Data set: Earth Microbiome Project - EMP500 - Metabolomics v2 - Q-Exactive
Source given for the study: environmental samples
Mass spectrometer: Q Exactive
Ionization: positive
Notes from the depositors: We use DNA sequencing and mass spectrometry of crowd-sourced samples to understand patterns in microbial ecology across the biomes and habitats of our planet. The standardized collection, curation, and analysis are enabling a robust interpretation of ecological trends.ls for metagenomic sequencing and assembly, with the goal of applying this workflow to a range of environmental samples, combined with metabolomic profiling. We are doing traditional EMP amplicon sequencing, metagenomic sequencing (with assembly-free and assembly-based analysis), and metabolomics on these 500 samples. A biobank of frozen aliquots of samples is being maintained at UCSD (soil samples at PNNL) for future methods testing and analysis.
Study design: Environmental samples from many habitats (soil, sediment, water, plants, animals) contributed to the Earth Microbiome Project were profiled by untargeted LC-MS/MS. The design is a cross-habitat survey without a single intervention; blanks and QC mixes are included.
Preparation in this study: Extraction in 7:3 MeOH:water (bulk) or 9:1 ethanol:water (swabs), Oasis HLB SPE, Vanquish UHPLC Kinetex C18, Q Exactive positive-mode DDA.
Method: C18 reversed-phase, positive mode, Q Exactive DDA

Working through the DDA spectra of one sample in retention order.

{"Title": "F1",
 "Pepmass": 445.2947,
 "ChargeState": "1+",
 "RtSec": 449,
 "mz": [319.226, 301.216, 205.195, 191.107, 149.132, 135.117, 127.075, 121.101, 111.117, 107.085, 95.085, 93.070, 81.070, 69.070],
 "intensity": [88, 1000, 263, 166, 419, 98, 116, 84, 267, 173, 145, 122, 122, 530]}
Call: Ion formula C27H41O5+; adduct and structure open. Likely class: Prenol lipids. Confidence 0.94.
Fragment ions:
69.070 C5H9+
81.070 C6H9+
93.070 C7H9+
95.085 C7H11+
107.085 C8H11+
111.117 C8H15+
121.101 C9H13+
127.075 C7H11O2+
135.117 C10H15+
149.132 C11H17+
191.107 C12H15O2+
205.195 C15H25+
301.216 C20H29O2+
319.226 C20H31O3+

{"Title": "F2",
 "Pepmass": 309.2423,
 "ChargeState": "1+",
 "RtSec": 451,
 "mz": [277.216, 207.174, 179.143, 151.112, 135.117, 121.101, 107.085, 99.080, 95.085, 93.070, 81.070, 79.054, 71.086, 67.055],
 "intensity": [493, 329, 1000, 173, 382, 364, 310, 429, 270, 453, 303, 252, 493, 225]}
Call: Ion formula C19H33O3+; adduct and structure open. Likely class: Fatty Acyls. Confidence 1.00.
Fragment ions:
67.055 C5H7+
71.086 C5H11+
79.054 C6H7+
81.070 C6H9+
93.070 C7H9+
95.085 C7H11+
99.080 C6H11O+
107.085 C8H11+
121.101 C9H13+
135.117 C10H15+
151.112 C10H15O+
179.143 C12H19O+
207.174 C14H23O+
277.216 C18H29O2+

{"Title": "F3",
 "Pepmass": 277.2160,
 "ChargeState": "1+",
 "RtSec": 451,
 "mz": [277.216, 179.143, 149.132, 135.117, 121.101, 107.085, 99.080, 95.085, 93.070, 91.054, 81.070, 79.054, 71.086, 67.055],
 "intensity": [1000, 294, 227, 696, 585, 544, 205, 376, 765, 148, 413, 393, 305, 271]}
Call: Ion formula C18H29O2+; adduct and structure open. May be an in-source fragment. Confidence 1.00.
Fragment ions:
67.055 C5H7+
71.086 C5H11+
79.054 C6H7+
81.070 C6H9+
91.054 C7H7+
93.070 C7H9+
95.085 C7H11+
99.080 C6H11O+
107.085 C8H11+
121.101 C9H13+
135.117 C10H15+
149.132 C11H17+
179.143 C12H19O+
277.216 C18H29O2+ precursor

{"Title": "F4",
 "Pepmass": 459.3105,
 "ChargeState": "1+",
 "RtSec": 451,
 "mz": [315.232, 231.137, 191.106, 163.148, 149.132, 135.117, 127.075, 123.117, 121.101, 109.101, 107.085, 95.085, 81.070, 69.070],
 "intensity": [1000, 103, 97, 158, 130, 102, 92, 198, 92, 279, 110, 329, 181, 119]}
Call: Ion formula C28H43O5+; adduct and structure open. Likely class: Prenol lipids. Confidence 0.98.
Fragment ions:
69.070 C5H9+
81.070 C6H9+
95.085 C7H11+
107.085 C8H11+
109.101 C8H13+
121.101 C9H13+
123.117 C9H15+
127.075 C7H11O2+
135.117 C10H15+
149.132 C11H17+
163.148 C12H19+
191.106 C12H15O2+
231.137 C15H19O2+
315.232 C21H31O2+

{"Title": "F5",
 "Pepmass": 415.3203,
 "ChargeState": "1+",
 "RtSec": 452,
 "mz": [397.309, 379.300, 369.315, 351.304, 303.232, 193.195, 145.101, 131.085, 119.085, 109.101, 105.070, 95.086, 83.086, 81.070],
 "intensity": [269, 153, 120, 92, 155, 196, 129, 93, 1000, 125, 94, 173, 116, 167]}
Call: Ion formula C27H43O3+; adduct and structure open. Confidence 0.99.
Fragment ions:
81.070 C6H9+
83.086 C6H11+
95.086 C7H11+
105.070 C8H9+
109.101 C8H13+
119.085 C9H11+
145.101 C11H13+
193.195 C14H25+
303.232 C20H31O2+
351.304 C26H39+
369.315 C26H41O+
379.300 C27H39O+
397.309 C27H41O2+

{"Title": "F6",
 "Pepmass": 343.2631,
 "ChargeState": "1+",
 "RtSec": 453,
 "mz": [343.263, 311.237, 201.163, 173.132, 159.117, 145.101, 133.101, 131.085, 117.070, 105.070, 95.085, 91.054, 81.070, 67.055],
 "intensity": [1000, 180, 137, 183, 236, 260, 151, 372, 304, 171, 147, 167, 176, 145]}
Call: Ion formula C23H35O2+; adduct and structure open. Confidence 1.00.
Fragment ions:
67.055 C5H7+
81.070 C6H9+
91.054 C7H7+
95.085 C7H11+
105.070 C8H9+
117.070 C9H9+
133.101 C10H13+
145.101 C11H13+
159.117 C12H15+
173.132 C13H17+
201.163 C15H21+
311.237 C22H31O+
343.263 C23H35O2+ precursor

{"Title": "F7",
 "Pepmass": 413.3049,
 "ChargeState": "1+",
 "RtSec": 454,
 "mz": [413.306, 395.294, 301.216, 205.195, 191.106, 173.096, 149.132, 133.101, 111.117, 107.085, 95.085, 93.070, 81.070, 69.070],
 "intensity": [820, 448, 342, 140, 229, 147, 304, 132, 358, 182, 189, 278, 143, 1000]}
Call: Ion formula C27H41O3+; adduct and structure open. Likely class: Steroids and steroid derivatives. Confidence 1.00.
Fragment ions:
69.070 C5H9+
81.070 C6H9+
93.070 C7H9+
95.085 C7H11+
107.085 C8H11+
111.117 C8H15+
133.101 C10H13+
149.132 C11H17+
173.096 C12H13O+
191.106 C12H15O2+
205.195 C15H25+
301.216 C20H29O2+
395.294 C27H39O2+
413.306 C27H41O3+ precursor

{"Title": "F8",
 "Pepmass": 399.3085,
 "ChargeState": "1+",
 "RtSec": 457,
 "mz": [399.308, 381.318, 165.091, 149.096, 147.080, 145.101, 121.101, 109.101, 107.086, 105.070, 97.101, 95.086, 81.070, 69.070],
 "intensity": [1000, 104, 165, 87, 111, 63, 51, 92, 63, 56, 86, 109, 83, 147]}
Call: No annotation.

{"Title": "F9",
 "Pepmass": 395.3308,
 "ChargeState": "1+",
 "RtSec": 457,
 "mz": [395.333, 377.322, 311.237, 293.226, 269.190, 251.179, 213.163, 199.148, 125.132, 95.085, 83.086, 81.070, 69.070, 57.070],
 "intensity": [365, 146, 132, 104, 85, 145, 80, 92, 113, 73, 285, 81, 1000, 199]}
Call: Likely formula C28H42O ([M+H]+, ion C28H43O+). Likely class: Steroids and steroid derivatives. Confidence 0.77.
Chance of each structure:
0.22 CC(C)C(C)C=CC(C)C1CC=C2C3=C(CCC21C)C1(C)CCC(O)CC1=CC3 as [M+H]+
0.14 Cerevisterol, CC(C)C(C)C=CC(C)C1CCC2C3=CC(O)C4(O)CC(O)CCC4(C)C3CCC21C as [M+H-2H2O]+
0.64 none of these
Fragment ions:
57.070 C4H9+
69.070 C5H9+
81.070 C6H9+
83.086 C6H11+
95.085 C7H11+
125.132 C9H17+
199.148 C15H19+
213.163 C16H21+
251.179 C19H23+
269.190 C19H25O+
293.226 C22H29+
311.237 C22H31O+
395.333 C28H43O+ precursor

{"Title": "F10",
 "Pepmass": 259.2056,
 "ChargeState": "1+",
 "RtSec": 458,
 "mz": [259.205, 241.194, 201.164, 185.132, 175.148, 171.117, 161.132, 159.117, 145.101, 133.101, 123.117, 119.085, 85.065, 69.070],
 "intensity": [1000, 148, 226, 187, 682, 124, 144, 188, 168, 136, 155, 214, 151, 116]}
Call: Ion formula C18H27O+; adduct and structure open. Likely class: Prenol lipids. Confidence 1.00.
Fragment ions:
69.070 C5H9+
85.065 C5H9O+
119.085 C9H11+
123.117 C9H15+
133.101 C10H13+
145.101 C11H13+
159.117 C12H15+
161.132 C12H17+
171.117 C13H15+
175.148 C13H19+
185.132 C14H17+
201.164 C15H21+
241.194 C18H25+
259.205 C18H27O+ precursor

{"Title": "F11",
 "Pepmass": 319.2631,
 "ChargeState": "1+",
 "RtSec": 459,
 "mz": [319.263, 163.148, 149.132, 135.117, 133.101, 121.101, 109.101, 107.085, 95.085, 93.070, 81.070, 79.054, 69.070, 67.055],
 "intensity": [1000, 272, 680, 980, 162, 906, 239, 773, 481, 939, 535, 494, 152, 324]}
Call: Ion formula C21H35O2+; adduct and structure open. Confidence 1.00.
Fragment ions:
67.055 C5H7+
69.070 C5H9+
79.054 C6H7+
81.070 C6H9+
93.070 C7H9+
95.085 C7H11+
107.085 C8H11+
109.101 C8H13+
121.101 C9H13+
133.101 C10H13+
135.117 C10H15+
149.132 C11H17+
163.148 C12H19+
319.263 C21H35O2+ precursor

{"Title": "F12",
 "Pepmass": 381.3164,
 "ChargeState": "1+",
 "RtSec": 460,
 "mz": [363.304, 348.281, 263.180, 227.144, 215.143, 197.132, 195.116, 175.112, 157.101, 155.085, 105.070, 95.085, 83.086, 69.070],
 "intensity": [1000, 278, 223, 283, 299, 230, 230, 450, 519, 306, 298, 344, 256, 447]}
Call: Unassigned.

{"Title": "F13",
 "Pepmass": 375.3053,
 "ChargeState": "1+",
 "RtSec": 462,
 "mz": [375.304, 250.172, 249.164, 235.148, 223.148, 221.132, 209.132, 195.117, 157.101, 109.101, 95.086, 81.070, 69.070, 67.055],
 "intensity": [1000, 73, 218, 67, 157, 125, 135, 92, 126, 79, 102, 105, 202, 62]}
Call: Ion formula C28H39+; adduct and structure open. Confidence 1.00.
Fragment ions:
67.055 C5H7+
69.070 C5H9+
81.070 C6H9+
95.086 C7H11+
109.101 C8H13+
157.101 C12H13+
195.117 C15H15+
209.132 C16H17+
221.132 C17H17+
223.148 C17H19+
235.148 C18H19+
249.164 C19H21+
250.172 C19H22+•
375.304 C28H39+ precursor

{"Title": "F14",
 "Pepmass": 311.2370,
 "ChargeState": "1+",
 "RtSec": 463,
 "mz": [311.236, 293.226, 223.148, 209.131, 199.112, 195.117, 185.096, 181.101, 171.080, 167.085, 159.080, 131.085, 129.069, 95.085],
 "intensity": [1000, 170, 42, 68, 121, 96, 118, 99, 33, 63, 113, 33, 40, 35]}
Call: Ion formula C22H31O+; adduct and structure open. Confidence 0.98.
Fragment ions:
95.085 C7H11+
129.069 C10H9+
159.080 C11H11O+
167.085 C13H11+
171.080 C12H11O+
181.101 C14H13+
185.096 C13H13O+
195.117 C15H15+
199.112 C14H15O+
209.131 C16H17+
223.148 C17H19+
293.226 C22H29+
311.236 C22H31O+ precursor

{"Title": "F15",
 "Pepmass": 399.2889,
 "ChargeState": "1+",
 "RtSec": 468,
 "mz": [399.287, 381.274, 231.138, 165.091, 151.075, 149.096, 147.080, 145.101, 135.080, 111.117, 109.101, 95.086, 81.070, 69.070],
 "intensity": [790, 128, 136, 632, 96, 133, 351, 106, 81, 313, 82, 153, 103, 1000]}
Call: Ion formula C26H39O3+; adduct and structure open. Confidence 1.00.
Chance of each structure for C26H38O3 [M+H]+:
0.21 CC(C)CC=CC(C)C1CCC2C34C=CC5(CC(O)CCC5C3=CCC12C)OO4
0.79 none of these
Fragment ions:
69.070 C5H9+
81.070 C6H9+
95.086 C7H11+
109.101 C8H13+
111.117 C8H15+
135.080 C9H11O+
145.101 C11H13+
147.080 C10H11O+
149.096 C10H13O+
151.075 C9H11O2+
165.091 C10H13O2+
231.138 C15H19O2+
399.287 C26H39O3+ precursor

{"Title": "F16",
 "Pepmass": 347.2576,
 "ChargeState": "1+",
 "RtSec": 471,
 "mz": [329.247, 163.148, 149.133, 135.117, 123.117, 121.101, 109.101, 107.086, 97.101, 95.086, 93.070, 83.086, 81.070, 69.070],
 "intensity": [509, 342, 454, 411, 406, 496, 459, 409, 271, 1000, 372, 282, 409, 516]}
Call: Ion formula C22H35O3+; adduct and structure open. Confidence 1.00.
Fragment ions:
69.070 C5H9+
81.070 C6H9+
83.086 C6H11+
93.070 C7H9+
95.086 C7H11+
97.101 C7H13+
107.086 C8H11+
109.101 C8H13+
121.101 C9H13+
123.117 C9H15+
135.117 C10H15+
149.133 C11H17+
163.148 C12H19+
329.247 C22H33O2+

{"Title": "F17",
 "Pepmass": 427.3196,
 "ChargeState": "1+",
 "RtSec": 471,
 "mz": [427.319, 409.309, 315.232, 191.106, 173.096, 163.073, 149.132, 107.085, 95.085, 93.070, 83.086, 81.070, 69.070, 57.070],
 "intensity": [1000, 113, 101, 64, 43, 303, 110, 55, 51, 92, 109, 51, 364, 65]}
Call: Ion formula C28H43O3+; adduct and structure open. Confidence 1.00.
Fragment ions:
57.070 C4H9+
69.070 C5H9+
81.070 C6H9+
83.086 C6H11+
93.070 C7H9+
95.085 C7H11+
107.085 C8H11+
149.132 C11H17+
173.096 C12H13O+
191.106 C12H15O2+
315.232 C21H31O2+
409.309 C28H41O2+
427.319 C28H43O3+ precursor

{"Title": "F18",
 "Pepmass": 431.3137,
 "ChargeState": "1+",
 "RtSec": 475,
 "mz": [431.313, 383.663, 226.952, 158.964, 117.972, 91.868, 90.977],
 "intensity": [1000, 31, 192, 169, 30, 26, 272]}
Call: Unknown.

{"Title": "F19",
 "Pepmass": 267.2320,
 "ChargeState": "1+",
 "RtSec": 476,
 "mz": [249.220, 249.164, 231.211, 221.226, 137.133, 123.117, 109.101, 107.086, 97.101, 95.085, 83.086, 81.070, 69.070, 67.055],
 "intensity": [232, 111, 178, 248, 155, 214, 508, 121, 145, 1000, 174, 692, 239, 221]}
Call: Ion formula C17H31O2+; adduct and structure open. Confidence 0.98.
Fragment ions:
67.055 C5H7+
69.070 C5H9+
81.070 C6H9+
83.086 C6H11+
95.085 C7H11+
97.101 C7H13+
107.086 C8H11+
109.101 C8H13+
123.117 C9H15+
137.133 C10H17+
221.226 C16H29+
231.211 C17H27+
249.220 C17H29O+

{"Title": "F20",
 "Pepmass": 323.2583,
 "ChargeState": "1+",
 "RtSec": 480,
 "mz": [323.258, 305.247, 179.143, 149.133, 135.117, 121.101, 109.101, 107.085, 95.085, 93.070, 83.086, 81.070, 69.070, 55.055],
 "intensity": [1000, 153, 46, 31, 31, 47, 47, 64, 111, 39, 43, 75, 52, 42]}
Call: Likely formula C20H34O3 ([M+H]+, ion C20H35O3+). Likely class: Hydroxy acids and derivatives. Confidence 0.84.
Chance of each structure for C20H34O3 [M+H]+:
0.19 CCCc1oc(CCCCCCCCCCC(=O)O)c(C)c1C
0.10 CCCCCc1oc(CCCCCCCCC(=O)O)c(C)c1C
0.71 none of these
Fragment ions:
55.055 C4H7+
69.070 C5H9+
81.070 C6H9+
83.086 C6H11+
93.070 C7H9+
95.085 C7H11+
107.085 C8H11+
109.101 C8H13+
121.101 C9H13+
135.117 C10H15+
149.133 C11H17+
179.143 C12H19O+
305.247 C20H33O2+
323.258 C20H35O3+ precursor
